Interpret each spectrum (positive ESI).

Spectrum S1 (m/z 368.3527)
101.058 3
282.315 100 C19H40N+
283.319 21
284.297 4
284.322 4
324.327 4
326.343 25 C21H44NO+
327.341 4
368.352 5 C23H46NO2+ precursor
Annotation?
Ion formula C23H46NO2+; adduct and structure open. RT = 630 s

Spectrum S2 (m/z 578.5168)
60.048 4
83.088 5
95.087 12
97.102 5 C7H13+
107.085 5 C8H11+
109.101 20 C8H13+
123.117 12 C9H15+
133.102 5 C10H13+
137.131 5
161.134 5
163.150 4
165.129 4
167.145 4
245.225 14
250.252 5
262.255 71
263.239 24
264.241 5
265.255 7
279.239 11
280.264 71 C18H34NO+
281.268 14
282.279 4 C18H36NO+
298.275 75 C18H36NO2+
299.276 12
316.288 34
317.290 7
322.276 5
542.492 16 C36H64NO2+
543.494 6
560.505 100 C36H66NO3+
561.505 54
562.513 8
575.471 7
576.474 5
578.518 32 C36H68NO4+ precursor
Identity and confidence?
Ion formula C36H68NO4+; adduct and structure open. RT = 621 s

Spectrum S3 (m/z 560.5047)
94.066 2
95.085 3
109.102 3
121.101 2
123.117 2
135.116 3
245.225 2
250.252 7
262.253 100 C18H32N+
263.256 22
279.233 3
280.264 21 C18H34NO+
281.269 4
542.495 5 C36H64NO2+
Annotation?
Likely formula C36H65NO3 ([M+H]+, ion C36H66NO3+). Class: Sphingolipids. RT = 639 s

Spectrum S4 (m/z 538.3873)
98.987 3
111.120 2
155.012 4
173.024 3
339.222 3
366.374 13 C24H48NO+
367.378 7
397.368 100 C25H49O3+
398.373 28
399.372 4
478.330 4
504.355 3
535.327 2
536.578 5
538.380 3
Best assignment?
[M+H]+ of LPE 22:0, C27H56NO7P (rule-based lipid annotation). RT = 534 s

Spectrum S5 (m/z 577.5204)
81.071 6 C6H9+
83.087 12 C6H11+
95.086 18 C7H11+
97.104 16
107.085 6 C8H11+
109.100 19
111.116 8 C8H15+
121.101 19 C9H13+
123.117 7 C9H15+
133.103 7
135.116 15 C10H15+
149.132 9 C11H17+
151.148 11 C11H19+
161.128 8
173.116 10
189.116 5
231.214 6
239.237 22 C16H31O+
241.201 5
249.224 11
263.240 11
265.255 14
266.256 7
277.218 22 C18H29O2+
278.222 5
295.231 13
395.371 6
577.521 100 C37H69O4+ precursor
Identity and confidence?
Ion formula C37H69O4+; adduct and structure open. RT = 567 s

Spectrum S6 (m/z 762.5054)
81.072 2
109.101 2
120.966 40
121.100 4
123.117 3
145.999 5
163.143 2
164.008 79 C2H8NNaO4P+
182.019 3
184.074 66
185.074 3
261.231 2
263.236 9 C18H31O+
264.238 3
335.255 2
337.273 8 C21H37O3+
365.273 3
439.217 9
457.233 5 C21H39NaO7P+
599.505 37 C39H67O4+
600.510 19
601.502 3
621.390 2
621.487 77
622.491 33
623.495 8
639.503 4
640.497 3
719.465 51 C39H69NaO8P+
720.466 17
721.466 6
759.567 3
760.585 11
762.506 100 C41H74NNaO8P+ precursor
Identity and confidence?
Ion formula C41H74NNaO8P+; adduct and structure open. Class: Glycerophospholipids. RT = 647 s

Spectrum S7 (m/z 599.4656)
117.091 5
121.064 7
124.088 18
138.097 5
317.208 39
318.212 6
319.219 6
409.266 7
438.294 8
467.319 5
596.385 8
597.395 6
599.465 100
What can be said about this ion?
No annotation. RT = 657 s

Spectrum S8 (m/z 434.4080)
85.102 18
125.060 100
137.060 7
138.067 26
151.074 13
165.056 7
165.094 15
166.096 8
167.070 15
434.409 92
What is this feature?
Not annotated. RT = 647 s

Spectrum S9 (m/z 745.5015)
95.087 3
109.102 3
135.116 3
184.073 3
195.003 100 C3H9NaO6P+
196.006 5
239.234 9
247.245 2
265.253 5 C18H33O+
313.278 8
339.295 3
551.504 15
552.510 10
553.509 2
573.485 5 C35H66NaO4+
574.495 2
575.521 3
577.520 91
578.524 18
579.534 3
601.522 3
602.525 2
745.500 27 C38H75NaO10P+ precursor
Which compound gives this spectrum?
Ion formula probably C38H75NaO10P+. RT = 556 s

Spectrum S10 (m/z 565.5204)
83.087 7 C6H11+
95.085 13 C7H11+
97.065 4 C6H9O+
97.101 11 C7H13+
107.086 5 C8H11+
109.101 9 C8H13+
111.080 6 C7H11O+
111.116 8 C8H15+
121.100 15 C9H13+
123.117 6 C9H15+
125.096 7 C8H13O+
135.117 24 C10H15+
137.133 4 C10H17+
139.111 13 C9H15O+
149.132 21 C11H17+
151.148 5 C11H19+
153.128 13 C10H17O+
157.123 4 C9H17O2+
163.148 11 C12H19+
165.165 5
167.142 9 C11H19O+
177.164 9 C13H21+
181.159 8 C12H21O+
185.155 4
191.180 7 C14H23+
195.174 7 C13H23O+
199.167 4
209.190 5 C14H25O+
247.242 46 C18H31+
248.246 8
265.253 100 C18H33O+
266.257 20
283.264 15 C18H35O2+
284.295 12
529.499 10 C36H65O2+
530.503 5
Which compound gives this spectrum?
Ion formula C36H69O4+; adduct and structure open. Class: Fatty Acyls. RT = 543 s

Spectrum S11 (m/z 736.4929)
95.087 2
107.086 3
109.101 3
121.101 4 C9H13+
133.103 3
135.118 4 C10H15+
149.129 2
184.073 25 C5H15NO4P+
261.221 6 C18H29O+
280.271 2
304.264 7 C20H34NO+
306.276 3
335.263 2
551.506 3
595.473 100 C39H63O4+
596.477 43
597.480 13
599.427 6
734.522 2
734.572 3
Best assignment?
Ion formula C41H71NO8P+; adduct and structure open. Class: Glycerophospholipids. RT = 584 s

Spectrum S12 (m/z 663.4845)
145.028 12 C9H5O2+
177.055 100 C10H9O3+
178.058 11
Identity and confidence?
Ion formula C39H67O8+; adduct and structure open. Class: Cinnamic acids and derivatives. RT = 623 s

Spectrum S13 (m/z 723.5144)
71.087 2
95.088 3
109.100 3
123.120 3
239.238 11 C16H31O+
313.275 10 C19H37O3+
314.279 3
551.505 100 C35H67O4+
552.508 45
553.514 7
Annotation?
Ion formula probably C38H76O10P+. RT = 523 s

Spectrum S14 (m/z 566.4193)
173.023 4
216.065 6
282.281 4
299.313 3
310.316 5
311.325 3
394.405 17 C26H52NO+
395.412 5
425.400 100 C27H53O3+
426.404 37
427.406 6
Identity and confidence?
[M+H]+ of LPE 24:0, C29H60NO7P (rule-based lipid annotation). RT = 575 s

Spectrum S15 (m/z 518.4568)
119.049 3
151.076 100 C9H11O2+
152.077 9
168.102 14 C9H14NO2+
416.366 5
518.456 6 C33H60NO3+ precursor
Identity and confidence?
Likely formula C33H59NO3 ([M+H]+, ion C33H60NO3+). Class: Phenols. RT = 652 s.
Chance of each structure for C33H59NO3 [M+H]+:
  CCCCCCCCCCCCCCCCCCCCCCCC(=O)NCCc1ccc(O)c(OC)c1 (in silico) 0.10
  not listed 0.90

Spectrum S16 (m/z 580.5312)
81.070 6 C6H9+
95.085 4 C7H11+
107.085 3
109.102 5
121.101 5 C9H13+
123.118 4 C9H15+
135.117 3
149.134 3
245.226 5 C18H29+
252.270 10 C17H34N+
263.238 5 C18H31O+
264.270 56 C18H34N+
265.256 17
266.257 5
270.280 7 C17H36NO+
279.229 7
280.236 3
282.279 99 C18H36NO+
283.284 20
296.258 9 C18H34NO2+
300.290 68 C18H38NO2+
301.294 14
304.266 3
310.312 7 C20H40NO+
318.300 36 C18H40NO3+
319.302 8
322.275 5 C20H36NO2+
324.289 5 C20H38NO2+
526.500 3
544.513 19
545.515 9
562.519 100 C36H68NO3+
563.521 37
564.526 8
577.520 4
580.533 18 C36H70NO4+ precursor
Which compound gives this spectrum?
Likely formula C36H69NO4 ([M+H]+, ion C36H70NO4+). RT = 638 s

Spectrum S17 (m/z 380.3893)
96.082 4
138.129 4 C9H16N+
156.138 39 C9H18NO+
380.390 100 C25H50NO+ precursor
Annotation?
Ion formula C25H50NO+; adduct and structure open. RT = 624 s

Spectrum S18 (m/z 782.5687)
86.097 3
146.982 41 C2H5NaO4P+
164.992 2
184.074 100
185.077 3
467.258 2
577.522 15
578.526 5
599.503 25
600.506 10
601.509 2
721.481 3
723.495 31 C39H73NaO8P+
724.498 14
725.503 3
780.554 4
782.569 50 C42H82NNaO8P+ precursor
Best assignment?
Ion formula C42H82NNaO8P+; adduct and structure open. Class: Glycerophospholipids. RT = 535 s

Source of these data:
Source given for the study: food metagenome
Mass spectrometer: maXis
Material: golden quinoa pilaf
Dataset: GFOP - subsets - Qemistree
Tags: food, global foodomics
Repository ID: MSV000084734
